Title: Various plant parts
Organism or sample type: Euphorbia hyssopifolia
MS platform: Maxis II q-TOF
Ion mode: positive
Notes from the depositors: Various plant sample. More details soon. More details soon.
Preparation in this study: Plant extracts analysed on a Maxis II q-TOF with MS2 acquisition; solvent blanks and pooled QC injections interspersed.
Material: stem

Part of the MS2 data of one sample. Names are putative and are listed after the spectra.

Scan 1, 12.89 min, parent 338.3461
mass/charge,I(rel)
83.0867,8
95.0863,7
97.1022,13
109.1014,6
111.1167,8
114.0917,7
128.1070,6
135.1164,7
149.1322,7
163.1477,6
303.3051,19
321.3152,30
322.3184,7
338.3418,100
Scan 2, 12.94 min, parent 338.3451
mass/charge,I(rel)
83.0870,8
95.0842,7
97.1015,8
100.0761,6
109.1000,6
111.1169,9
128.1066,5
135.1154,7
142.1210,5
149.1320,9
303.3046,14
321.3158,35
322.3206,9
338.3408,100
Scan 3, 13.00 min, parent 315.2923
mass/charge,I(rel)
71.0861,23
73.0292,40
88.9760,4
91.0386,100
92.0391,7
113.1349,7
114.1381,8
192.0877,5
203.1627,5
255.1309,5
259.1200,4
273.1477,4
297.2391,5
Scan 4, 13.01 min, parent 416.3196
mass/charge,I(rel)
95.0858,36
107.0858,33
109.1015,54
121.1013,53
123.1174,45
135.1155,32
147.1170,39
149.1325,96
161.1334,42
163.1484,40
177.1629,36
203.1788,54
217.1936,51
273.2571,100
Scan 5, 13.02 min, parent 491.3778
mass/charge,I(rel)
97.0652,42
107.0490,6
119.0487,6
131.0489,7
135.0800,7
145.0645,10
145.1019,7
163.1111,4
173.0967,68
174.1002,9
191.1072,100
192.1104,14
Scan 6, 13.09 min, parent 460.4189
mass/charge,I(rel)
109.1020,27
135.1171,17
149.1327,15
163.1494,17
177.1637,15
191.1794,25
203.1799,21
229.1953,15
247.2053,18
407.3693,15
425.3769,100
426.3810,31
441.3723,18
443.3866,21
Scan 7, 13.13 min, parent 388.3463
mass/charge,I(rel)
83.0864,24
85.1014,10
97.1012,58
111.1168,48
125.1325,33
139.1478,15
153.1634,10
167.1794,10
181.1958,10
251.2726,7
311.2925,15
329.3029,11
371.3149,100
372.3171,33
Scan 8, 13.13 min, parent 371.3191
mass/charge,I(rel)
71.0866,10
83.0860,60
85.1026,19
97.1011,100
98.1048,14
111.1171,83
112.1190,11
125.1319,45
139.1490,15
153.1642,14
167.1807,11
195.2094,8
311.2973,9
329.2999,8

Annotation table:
1 (338.3461): Ion C22H44NO+, likely [M+H]+ of C22H43NO; structure open.
Peak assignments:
  338.3418: C22H44NO+ precursor
  321.3152: C22H41O+
  303.3051: C22H39+
  163.1477: C12H19+
  135.1164: C10H15+
  128.1070: C7H14NO+
  114.0917: C6H12NO+
  111.1167: C8H15+
  109.1014: C8H13+
  97.1022: C7H13+
  95.0863: C7H11+
2 (338.3451): Ion C22H44NO+, likely [M+H]+ of C22H43NO; structure open.
Peak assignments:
  338.3408: C22H44NO+ precursor
  321.3158: C22H41O+
  303.3046: C22H39+
  128.1066: C7H14NO+
  111.1169: C8H15+
  100.0761: C5H10NO+
  97.1015: C7H13+
3 (315.2923): Ion C19H39O3+, likely [M+H]+ of C19H38O3; structure open.
Peak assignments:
  91.0386: C3H7O3+
  73.0292: C3H5O2+
  71.0861: C5H11+
Chance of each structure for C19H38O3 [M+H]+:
  10% 2-ethylhexyl 3-(2-ethylhexoxy)propanoate, CCCCC(CC)COCCC(=O)OCC(CC)CCCC
  90% something else
4 (416.3196): Ion formula C26H42NO3+; adduct and structure open.
Peak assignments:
  273.2571: C20H33+
  203.1788: C15H23+
  163.1484: C12H19+
  161.1334: C12H17+
  123.1174: C9H15+
  109.1015: C8H13+
  107.0858: C8H11+
  95.0858: C7H11+
5 (491.3778): Tentative composition C30H51O5+.
Peak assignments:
  191.1072: C12H15O2+
  173.0967: C12H13O+
  163.1111: C11H15O+
  145.1019: C11H13+
  145.0645: C10H9O+
  135.0800: C9H11O+
  131.0489: C9H7O+
  119.0487: C8H7O+
  107.0490: C7H7O+
  97.0652: C6H9O+
6 (460.4189): Ion C30H54NO2+, likely [M+NH4]+ of C30H50O2; structure open.
Peak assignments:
  425.3769: C30H49O+
  407.3693: C30H47+
  247.2053: C17H27O+
  229.1953: C17H25+
  203.1799: C15H23+
  191.1794: C14H23+
  177.1637: C13H21+
  135.1171: C10H15+
  109.1020: C8H13+
7 (388.3463): Ion C22H46NO4+, likely [M+NH4]+ of C22H42O4; structure open.
Peak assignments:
  371.3149: C22H43O4+
  251.2726: C18H35+
  181.1958: C13H25+
  167.1794: C12H23+
  153.1634: C11H21+
  139.1478: C10H19+
  125.1325: C9H17+
  111.1168: C8H15+
  97.1012: C7H13+
  85.1014: C6H13+
  83.0864: C6H11+
8 (371.3191): Ion C22H43O4+, likely [M+H]+ of C22H42O4; structure open.
Peak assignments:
  153.1642: C11H21+
  139.1490: C10H19+
  125.1319: C9H17+
  111.1171: C8H15+
  97.1011: C7H13+
  83.0860: C6H11+
  71.0866: C5H11+
